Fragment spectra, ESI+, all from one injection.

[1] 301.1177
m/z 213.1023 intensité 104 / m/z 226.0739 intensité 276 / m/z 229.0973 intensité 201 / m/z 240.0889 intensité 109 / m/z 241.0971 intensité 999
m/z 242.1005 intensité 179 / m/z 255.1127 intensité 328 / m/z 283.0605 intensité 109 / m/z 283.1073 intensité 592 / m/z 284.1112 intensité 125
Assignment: The ion is C16H17N2O4+. Confidence 1.00. Eluted at 3.0 min.
Peak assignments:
283.1073 C16H15N2O3+ loss of H2O
255.1127 C15H15N2O2+ loss of CH2O2
241.0971 C14H13N2O2+ loss of C2H4O2
240.0889 C14H12N2O2+•
229.0973 C13H13N2O2+ loss of C3H4O2
226.0739 C13H10N2O2+•
213.1023 C13H13N2O+ loss of C3H4O3

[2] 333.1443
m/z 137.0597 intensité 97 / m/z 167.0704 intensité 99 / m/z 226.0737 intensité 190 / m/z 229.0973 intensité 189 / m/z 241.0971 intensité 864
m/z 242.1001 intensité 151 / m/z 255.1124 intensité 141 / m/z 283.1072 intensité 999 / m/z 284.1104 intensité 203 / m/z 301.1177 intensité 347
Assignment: Ion C17H21N2O5+, likely [M+H]+ of C17H20N2O5; structure open. Confidence 0.93. Eluted at 3.0 min.
Peak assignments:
301.1177 C16H17N2O4+ loss of CH4O
283.1072 C16H15N2O3+ loss of CH6O2
255.1124 C15H15N2O2+ loss of C2H6O3
241.0971 C14H13N2O2+ loss of C3H8O3
229.0973 C13H13N2O2+
226.0737 C13H10N2O2+•
167.0704 C9H11O3+
137.0597 C8H9O2+

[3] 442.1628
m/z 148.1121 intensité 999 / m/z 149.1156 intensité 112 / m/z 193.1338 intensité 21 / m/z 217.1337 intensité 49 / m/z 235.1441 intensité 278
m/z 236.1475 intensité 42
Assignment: Unassigned. Eluted at 3.1 min.

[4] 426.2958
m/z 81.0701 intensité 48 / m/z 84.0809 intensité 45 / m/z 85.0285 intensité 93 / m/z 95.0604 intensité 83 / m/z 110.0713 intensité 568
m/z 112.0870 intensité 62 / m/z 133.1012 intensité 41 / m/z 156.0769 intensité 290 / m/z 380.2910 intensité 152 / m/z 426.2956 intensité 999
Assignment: Formula only (level 4): C22H39N3O5, [M+H]+. Eluted at 3.2 min.
Peak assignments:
426.2956 C22H40N3O5+ precursor
380.2910 C21H38N3O3+ loss of CH2O2
156.0769 C6H10N3O2+
133.1012 C10H13+
112.0870 C5H10N3+
110.0713 C5H8N3+
95.0604 C5H7N2+
85.0285 C4H5O2+
84.0809 C5H10N+
81.0701 C6H9+

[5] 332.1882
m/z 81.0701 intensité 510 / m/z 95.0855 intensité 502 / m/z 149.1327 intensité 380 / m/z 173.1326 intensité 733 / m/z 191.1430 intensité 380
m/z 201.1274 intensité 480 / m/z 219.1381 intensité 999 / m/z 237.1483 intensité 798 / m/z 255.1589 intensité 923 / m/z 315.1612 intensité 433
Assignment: The ion is C16H30NO4S+. Confidence 0.90. Eluted at 3.2 min.
Peak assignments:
315.1612 C16H27O4S+ loss of NH3
255.1589 C14H23O4+ loss of C2H7NS
237.1483 C14H21O3+ loss of C2H9NOS
219.1381 C14H19O2+
201.1274 C14H17O+
191.1430 C13H19O+
173.1326 C13H17+
149.1327 C11H17+
95.0855 C7H11+
81.0701 C6H9+

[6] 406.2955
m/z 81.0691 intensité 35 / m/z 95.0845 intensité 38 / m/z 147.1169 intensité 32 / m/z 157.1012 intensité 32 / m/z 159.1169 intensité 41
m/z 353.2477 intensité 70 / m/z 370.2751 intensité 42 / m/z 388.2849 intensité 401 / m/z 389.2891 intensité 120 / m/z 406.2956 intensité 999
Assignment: Level 3: related to the [M+H]+ ion of a known compound, COC(=O)CCC(C)C1CCC2C3CC(=O)C4CC(O)CCC4(C)C3CCC12C, with +N -CH (+0.9952 Da). Likely C24H39NO4, observed as [M+H]+. The formula is firmer than the structure. Eluted at 3.2 min.
Peak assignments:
406.2956 C24H40NO4+ precursor
388.2849 C24H38NO3+ loss of H2O
370.2751 C24H36NO2+ loss of 2 H2O
159.1169 C12H15+
157.1012 C12H13+
147.1169 C11H15+
95.0845 C7H11+
81.0691 C6H9+

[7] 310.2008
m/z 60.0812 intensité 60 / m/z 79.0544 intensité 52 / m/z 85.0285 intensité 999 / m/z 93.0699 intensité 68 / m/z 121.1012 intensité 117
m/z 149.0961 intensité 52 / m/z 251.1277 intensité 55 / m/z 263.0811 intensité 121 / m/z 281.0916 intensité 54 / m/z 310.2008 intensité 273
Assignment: acylcarnitine; CAR 10:3; C17H27NO4; [M+H]+. Double-bond position and branching are not determined. Eluted at 3.3 min.
Peak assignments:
310.2008 C17H28NO4+ precursor
251.1277 C14H19O4+ loss of C3H9N
149.0961 C10H13O+
93.0699 C7H9+
85.0285 C4H5O2+
79.0544 C6H7+
60.0812 C3H10N+

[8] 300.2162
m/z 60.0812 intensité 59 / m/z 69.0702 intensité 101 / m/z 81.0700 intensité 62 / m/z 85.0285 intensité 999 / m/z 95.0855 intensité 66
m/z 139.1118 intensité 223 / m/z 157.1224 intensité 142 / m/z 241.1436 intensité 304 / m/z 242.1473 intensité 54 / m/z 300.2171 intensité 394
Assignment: Level 3: CAR 9:1 | C16H29NO4 | [M+H]+. Eluted at 3.4 min.
Peak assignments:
300.2171 C16H30NO4+ precursor
241.1436 C13H21O4+ loss of C3H9N
157.1224 C9H17O2+
139.1118 C9H15O+
95.0855 C7H11+
85.0285 C4H5O2+
81.0700 C6H9+
69.0702 C5H9+
60.0812 C3H10N+

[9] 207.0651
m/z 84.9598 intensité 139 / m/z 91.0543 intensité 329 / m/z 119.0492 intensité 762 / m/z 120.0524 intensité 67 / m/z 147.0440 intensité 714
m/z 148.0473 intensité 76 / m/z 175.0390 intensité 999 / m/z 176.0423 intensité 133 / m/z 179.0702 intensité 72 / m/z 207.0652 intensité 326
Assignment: Sinapic acid, C11H12O5, [M+H-H2O]+, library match (level 2). SMILES COc1cc(C=CC(=O)O)cc(OC)c1O Stereochemistry is not determined. Compound class: Cinnamic acids and derivatives. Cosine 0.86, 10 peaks. Eluted at 3.4 min.
Peak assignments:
207.0652 C11H11O4+ precursor
179.0702 C10H11O3+ loss of CO
175.0390 C10H7O3+ loss of CH4O
147.0440 C9H7O2+ coumaroyl acylium
119.0492 C8H7O+ loss of C3H4O3
91.0543 C7H7+ benzyl/tropylium

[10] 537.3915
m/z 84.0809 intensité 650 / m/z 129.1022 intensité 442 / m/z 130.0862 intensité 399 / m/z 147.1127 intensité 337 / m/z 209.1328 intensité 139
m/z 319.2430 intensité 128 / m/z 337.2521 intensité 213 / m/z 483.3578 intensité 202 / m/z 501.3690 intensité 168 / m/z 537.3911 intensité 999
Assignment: Level 3: C30H52N2O6 | [M+H]+ | Lys-CA or isomer | CC(CCC(=O)NC(CCCCN)C(=O)O)C1CCC2C3C(O)CC4CC(O)CCC4(C)C3CC(O)C12C Ambiguous: Lys-bMCA (CC(CCC(=O)NC(CCCCN)C(=O)O)C1CCC2C3C(O)C(O)C4CC(O)CCC4(C)C3CCC12C) fits too. Eluted at 3.4 min.
Peak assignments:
537.3911 C30H53N2O6+ precursor
501.3690 C30H49N2O4+ loss of 2 H2O
483.3578 C30H47N2O3+ loss of 3 H2O
209.1328 C16H17+
147.1127 C6H15N2O2+
130.0862 C6H12NO2+
129.1022 C6H13N2O+
84.0809 C5H10N+

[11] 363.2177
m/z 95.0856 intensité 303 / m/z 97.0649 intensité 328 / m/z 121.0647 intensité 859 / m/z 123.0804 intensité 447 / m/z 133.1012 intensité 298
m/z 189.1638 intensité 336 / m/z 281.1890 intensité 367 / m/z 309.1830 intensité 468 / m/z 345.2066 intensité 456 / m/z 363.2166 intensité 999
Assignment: Ion C21H31O5+, likely [M+H]+ of C21H30O5; structure open. Confidence 0.95. Eluted at 3.5 min.
Peak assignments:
363.2166 C21H31O5+ precursor
345.2066 C21H29O4+ loss of H2O
309.1830 C21H25O2+ loss of 3 H2O
281.1890 C20H25O+ loss of CH6O4
189.1638 C14H21+
133.1012 C10H13+
123.0804 C8H11O+
121.0647 C8H9O+
97.0649 C6H9O+
95.0856 C7H11+
Candidates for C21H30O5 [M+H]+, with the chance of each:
Hydrocortisone, CC12CCC(=O)C=C1CCC1C2C(O)CC2(C)C1CCC2(O)C(=O)CO: 13%
6-Hydroxycorticosterone, CC12CCC(=O)C=C1C(O)CC1C2C(O)CC2(C)C(C(=O)CO)CCC12: 7%
CC12CCC(=O)C=C1CCC1C2C(O)CC2(C=O)C(C(O)CO)CCC12: 6%
CC12CCC(=O)C=C1CCC1C2C(O)CC2(C)C(C(=O)C(O)O)CCC12: 5%
not listed: 69%

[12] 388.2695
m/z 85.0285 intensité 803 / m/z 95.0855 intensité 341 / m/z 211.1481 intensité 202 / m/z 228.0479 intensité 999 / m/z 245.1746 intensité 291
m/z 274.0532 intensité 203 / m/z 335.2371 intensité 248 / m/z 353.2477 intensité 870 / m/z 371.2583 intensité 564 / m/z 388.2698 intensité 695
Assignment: [M+H]+ of CAR 13:1;O2, C20H37NO6 (rule-based lipid annotation). The places of the oxygens and of any double bond are not determined. Eluted at 3.5 min.
Peak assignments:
388.2698 C20H38NO6+ precursor
245.1746 C13H25O4+
211.1481 C16H19+
95.0855 C7H11+
85.0285 C4H5O2+

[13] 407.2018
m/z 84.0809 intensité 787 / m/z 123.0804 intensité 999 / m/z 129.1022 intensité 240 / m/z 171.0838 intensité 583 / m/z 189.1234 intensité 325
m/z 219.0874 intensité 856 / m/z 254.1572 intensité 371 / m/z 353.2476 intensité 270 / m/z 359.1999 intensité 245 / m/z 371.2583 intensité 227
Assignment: Ion C18H35N2O4S2+, likely [M+H]+ of C18H34N2O4S2; structure open. Likely class: Carboxylic acids and derivatives. Confidence 0.90. Eluted at 3.6 min.
Peak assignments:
359.1999 C17H31N2O4S+ loss of CH4S
254.1572 C14H24NOS+
219.0874 C10H19OS2+
189.1234 C8H17N2O3+
171.0838 C9H15OS+
129.1022 C6H13N2O+
123.0804 C8H11O+
84.0809 C5H10N+
Candidates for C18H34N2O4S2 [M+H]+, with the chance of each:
CSCCC(CCCCC(=O)NCCCCC(NC(C)=O)C(=O)O)SC (in silico): 12%
not listed: 88%

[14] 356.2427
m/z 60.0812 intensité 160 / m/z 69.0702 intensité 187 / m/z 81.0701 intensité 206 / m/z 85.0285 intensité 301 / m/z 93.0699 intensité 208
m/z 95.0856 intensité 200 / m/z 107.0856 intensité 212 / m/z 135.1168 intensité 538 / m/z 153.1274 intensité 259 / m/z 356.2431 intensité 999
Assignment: acylcarnitine; CAR 12:2;O; C19H33NO5; [M+H]+. Eluted at 3.6 min.
Peak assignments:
356.2431 C19H34NO5+ precursor
153.1274 C10H17O+
135.1168 C10H15+
107.0856 C8H11+
95.0856 C7H11+
93.0699 C7H9+
85.0285 C4H5O2+
81.0701 C6H9+
69.0702 C5H9+
60.0812 C3H10N+

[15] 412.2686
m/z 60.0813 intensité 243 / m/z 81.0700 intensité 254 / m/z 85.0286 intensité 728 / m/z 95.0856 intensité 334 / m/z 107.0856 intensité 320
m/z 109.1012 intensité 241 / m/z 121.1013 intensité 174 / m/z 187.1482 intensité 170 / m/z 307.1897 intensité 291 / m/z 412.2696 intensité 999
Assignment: Lipid: CAR 15:3;O2 (C22H37NO6, [M+H]+). Only the carbons, unsaturation and extra oxygens of the chain are known. Eluted at 3.6 min.
Peak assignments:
412.2696 C22H38NO6+ precursor
307.1897 C18H27O4+
187.1482 C14H19+
109.1012 C8H13+
107.0856 C8H11+
95.0856 C7H11+
85.0286 C4H5O2+
81.0700 C6H9+
60.0813 C3H10N+

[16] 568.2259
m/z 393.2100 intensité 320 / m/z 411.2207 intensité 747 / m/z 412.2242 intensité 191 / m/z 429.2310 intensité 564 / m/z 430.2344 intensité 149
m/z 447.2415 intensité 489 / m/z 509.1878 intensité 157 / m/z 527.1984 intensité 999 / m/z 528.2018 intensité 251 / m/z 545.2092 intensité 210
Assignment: Unknown. Eluted at 3.7 min.

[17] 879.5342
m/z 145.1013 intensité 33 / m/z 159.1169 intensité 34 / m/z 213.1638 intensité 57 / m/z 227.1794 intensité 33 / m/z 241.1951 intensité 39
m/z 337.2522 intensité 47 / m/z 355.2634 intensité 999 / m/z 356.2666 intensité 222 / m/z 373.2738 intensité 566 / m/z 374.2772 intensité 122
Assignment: No annotation. Eluted at 3.7 min.

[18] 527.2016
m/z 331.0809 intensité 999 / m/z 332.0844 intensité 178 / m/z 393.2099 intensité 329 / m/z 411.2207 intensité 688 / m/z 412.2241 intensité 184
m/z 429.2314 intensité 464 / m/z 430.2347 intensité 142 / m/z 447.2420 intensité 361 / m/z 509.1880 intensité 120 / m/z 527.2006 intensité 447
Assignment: Not annotated. Eluted at 3.7 min.

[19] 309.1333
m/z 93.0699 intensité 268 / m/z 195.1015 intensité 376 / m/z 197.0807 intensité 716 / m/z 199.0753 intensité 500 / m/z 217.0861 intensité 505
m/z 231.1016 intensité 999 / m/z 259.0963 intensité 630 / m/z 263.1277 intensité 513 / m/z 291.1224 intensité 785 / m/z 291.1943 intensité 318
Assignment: Ion C16H21O6+, likely [M+H]+ of C16H20O6; structure open. Likely class: Prenol lipids. Confidence 0.94. Eluted at 3.9 min.
Peak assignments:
291.1224 C16H19O5+ loss of H2O
263.1277 C15H19O4+ loss of CH2O2
259.0963 C15H15O4+ loss of CH6O2
231.1016 C14H15O3+ loss of C2H6O3
217.0861 C13H13O3+ loss of C3H8O3
199.0753 C13H11O2+
197.0807 C10H13O4+
195.1015 C11H15O3+
93.0699 C7H9+
Candidates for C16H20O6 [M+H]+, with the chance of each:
COC1=C(OC)C(=O)C(CCC2(C)CCC(=O)O2)=C(C)C1=O: 30%
COC1=C(OC)C(=O)C(CC=C(C)CCC(=O)O)=C(C)C1=O: 17%
COCC12C(=O)C(OC)=CC(=O)C1CC=C(C)C2CC(=O)O: 9%
C=CCC1=C(C(C)(C)CC(=O)O)C(=O)C(OC)=C(OC)C1=O: 4%
not listed: 40%

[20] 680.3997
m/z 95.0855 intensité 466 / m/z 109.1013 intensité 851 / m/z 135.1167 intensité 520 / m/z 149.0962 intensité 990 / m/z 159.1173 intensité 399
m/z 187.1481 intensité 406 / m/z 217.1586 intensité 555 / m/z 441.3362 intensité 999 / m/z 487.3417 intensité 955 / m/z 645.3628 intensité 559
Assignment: The ion is C36H58NO11+. Confidence 0.98. Eluted at 3.9 min.
Peak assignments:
645.3628 C36H53O10+ loss of H2O + NH3
487.3417 C30H47O5+
441.3362 C29H45O3+
217.1586 C15H21O+
187.1481 C14H19+
159.1173 C12H15+
149.0962 C10H13O+
135.1167 C10H15+
109.1013 C8H13+
95.0855 C7H11+

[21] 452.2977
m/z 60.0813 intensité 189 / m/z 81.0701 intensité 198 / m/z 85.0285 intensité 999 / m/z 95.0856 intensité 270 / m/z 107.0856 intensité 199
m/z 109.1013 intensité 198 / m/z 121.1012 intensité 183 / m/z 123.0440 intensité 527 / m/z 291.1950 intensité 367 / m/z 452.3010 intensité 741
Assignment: Level 3: CAR 18:4;O2 | C25H41NO6 | [M+H]+. The places of the oxygens and of any double bond are not determined. Eluted at 3.9 min.
Peak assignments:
452.3010 C25H42NO6+ precursor
291.1950 C18H27O3+
123.0440 C7H7O2+
109.1013 C8H13+
107.0856 C8H11+
95.0856 C7H11+
85.0285 C4H5O2+
81.0701 C6H9+
60.0813 C3H10N+

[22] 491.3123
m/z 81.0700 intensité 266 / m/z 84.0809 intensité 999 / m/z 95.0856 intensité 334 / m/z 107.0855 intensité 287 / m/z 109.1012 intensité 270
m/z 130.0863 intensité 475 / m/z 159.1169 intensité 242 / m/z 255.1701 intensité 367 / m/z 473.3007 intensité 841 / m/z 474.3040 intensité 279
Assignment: The ion is C27H43N2O6+. Confidence 0.98. Eluted at 4.0 min.
Peak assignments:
473.3007 C27H41N2O5+ loss of H2O
255.1701 C13H23N2O3+
159.1169 C12H15+
130.0863 C6H12NO2+
109.1012 C8H13+
107.0855 C8H11+
95.0856 C7H11+
84.0809 C5H10N+
81.0700 C6H9+

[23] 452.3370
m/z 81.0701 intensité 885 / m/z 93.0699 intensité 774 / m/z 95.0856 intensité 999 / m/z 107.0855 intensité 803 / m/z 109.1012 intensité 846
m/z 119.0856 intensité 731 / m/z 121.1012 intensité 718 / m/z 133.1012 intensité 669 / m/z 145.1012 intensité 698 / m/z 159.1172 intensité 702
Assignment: [M+H]+ of CAR 19:3;O, C26H45NO5 (rule-based lipid annotation). Eluted at 4.0 min.
Peak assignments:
159.1172 C12H15+
145.1012 C11H13+
133.1012 C10H13+
119.0856 C9H11+
109.1012 C8H13+
107.0855 C8H11+
95.0856 C7H11+
93.0699 C7H9+
81.0701 C6H9+

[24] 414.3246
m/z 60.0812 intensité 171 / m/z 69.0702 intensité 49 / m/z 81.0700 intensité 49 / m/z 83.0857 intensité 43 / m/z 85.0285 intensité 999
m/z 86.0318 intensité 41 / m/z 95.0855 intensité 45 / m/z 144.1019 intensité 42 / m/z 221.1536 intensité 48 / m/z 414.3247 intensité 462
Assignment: Ion C23H44NO5+, likely [M+H]+ of C23H43NO5; structure open. Likely class: Fatty Acyls. Confidence 0.92. Eluted at 4.1 min.
Peak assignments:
414.3247 C23H44NO5+ precursor
221.1536 C14H21O2+
144.1019 C7H14NO2+
95.0855 C7H11+
85.0285 C4H5O2+
83.0857 C6H11+
81.0700 C6H9+
69.0702 C5H9+
60.0812 C3H10N+

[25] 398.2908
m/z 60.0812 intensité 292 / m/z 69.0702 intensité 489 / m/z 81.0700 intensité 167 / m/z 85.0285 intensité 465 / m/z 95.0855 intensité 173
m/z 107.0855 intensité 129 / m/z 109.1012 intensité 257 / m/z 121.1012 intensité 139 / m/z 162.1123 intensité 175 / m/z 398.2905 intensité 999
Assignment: acylcarnitine; CAR 15:2;O; C22H39NO5; [M+H]+. The places of the oxygens and of any double bond are not determined. Eluted at 4.2 min.
Peak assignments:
398.2905 C22H40NO5+ precursor
162.1123 C7H16NO3+
109.1012 C8H13+
107.0855 C8H11+
95.0855 C7H11+
85.0285 C4H5O2+
81.0700 C6H9+
69.0702 C5H9+
60.0812 C3H10N+

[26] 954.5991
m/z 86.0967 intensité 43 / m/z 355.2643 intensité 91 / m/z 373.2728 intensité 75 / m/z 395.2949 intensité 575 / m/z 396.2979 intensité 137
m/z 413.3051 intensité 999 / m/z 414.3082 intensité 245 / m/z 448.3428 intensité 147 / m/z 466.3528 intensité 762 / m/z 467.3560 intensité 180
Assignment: No confident match or formula. Eluted at 4.3 min.

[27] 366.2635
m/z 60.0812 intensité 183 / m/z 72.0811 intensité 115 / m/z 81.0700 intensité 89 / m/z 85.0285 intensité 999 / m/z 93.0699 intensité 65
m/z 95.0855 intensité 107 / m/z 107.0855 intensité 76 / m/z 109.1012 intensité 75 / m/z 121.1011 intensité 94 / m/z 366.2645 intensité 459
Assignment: acylcarnitine; CAR 14:3; C21H35NO4; [M+H]+. The chain is known only by its carbons and double bonds. Eluted at 4.3 min.
Peak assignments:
366.2645 C21H36NO4+ precursor
109.1012 C8H13+
107.0855 C8H11+
95.0855 C7H11+
93.0699 C7H9+
85.0285 C4H5O2+
81.0700 C6H9+
72.0811 C4H10N+
60.0812 C3H10N+

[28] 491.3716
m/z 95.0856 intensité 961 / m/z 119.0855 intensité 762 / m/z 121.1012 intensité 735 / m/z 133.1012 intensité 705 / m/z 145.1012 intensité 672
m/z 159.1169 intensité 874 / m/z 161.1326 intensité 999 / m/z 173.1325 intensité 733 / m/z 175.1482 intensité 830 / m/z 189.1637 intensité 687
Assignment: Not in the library, but it fragments like Panaxatriol (CC1(C)CCCC(C)(C2CCC3(C)C2C(O)CC2C4(C)CCC(O)C(C)(C)C4C(O)CC23C)O1) offset by +13.9793 = +O -H2. Likely C30H50O5, observed as [M+H]+. Treat the relationship as a lead only. Eluted at 4.3 min.
Peak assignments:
189.1637 C14H21+
175.1482 C13H19+
173.1325 C13H17+
161.1326 C12H17+
159.1169 C12H15+
145.1012 C11H13+
133.1012 C10H13+
119.0855 C9H11+
95.0856 C7H11+

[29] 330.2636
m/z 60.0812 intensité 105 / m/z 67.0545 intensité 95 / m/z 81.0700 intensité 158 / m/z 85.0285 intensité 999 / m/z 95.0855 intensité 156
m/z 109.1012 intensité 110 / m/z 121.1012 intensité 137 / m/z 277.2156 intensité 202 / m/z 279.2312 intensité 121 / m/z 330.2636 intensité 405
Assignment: Level 3: CAR 11:0 | C18H35NO4 | [M+H]+. The spectrum gives chain length, not branching or attachment site. Eluted at 4.4 min.
Peak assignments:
330.2636 C18H36NO4+ precursor
277.2156 C18H29O2+ loss of 2 H2O + NH3
109.1012 C8H13+
95.0855 C7H11+
85.0285 C4H5O2+
81.0700 C6H9+
67.0545 C5H7+
60.0812 C3H10N+

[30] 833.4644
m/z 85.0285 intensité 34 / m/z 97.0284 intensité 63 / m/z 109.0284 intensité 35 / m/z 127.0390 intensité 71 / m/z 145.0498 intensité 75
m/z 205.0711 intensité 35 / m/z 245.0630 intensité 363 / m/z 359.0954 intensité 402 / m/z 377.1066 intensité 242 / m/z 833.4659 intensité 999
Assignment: Ion C43H70NaO14+, likely [M+Na]+ of C43H70O14; structure open. Confidence 0.97. Eluted at 4.4 min.
Peak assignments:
833.4659 C43H70NaO14+ precursor
245.0630 C8H14NaO7+
205.0711 C8H13O6+
145.0498 C6H9O4+
127.0390 C6H7O3+
109.0284 C6H5O2+
97.0284 C5H5O2+
85.0285 C4H5O2+

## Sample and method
Sample origin: Mus musculus
Mass spectrometer: Q Exactive
Study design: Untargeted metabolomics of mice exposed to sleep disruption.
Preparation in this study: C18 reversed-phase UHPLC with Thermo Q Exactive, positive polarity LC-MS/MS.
Strain: C57BL/6N
Treatment: sleep disruption (group not specified)
Method: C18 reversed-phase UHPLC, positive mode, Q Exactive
Project: ONR MouseStudy
Tags: Sleep disruption
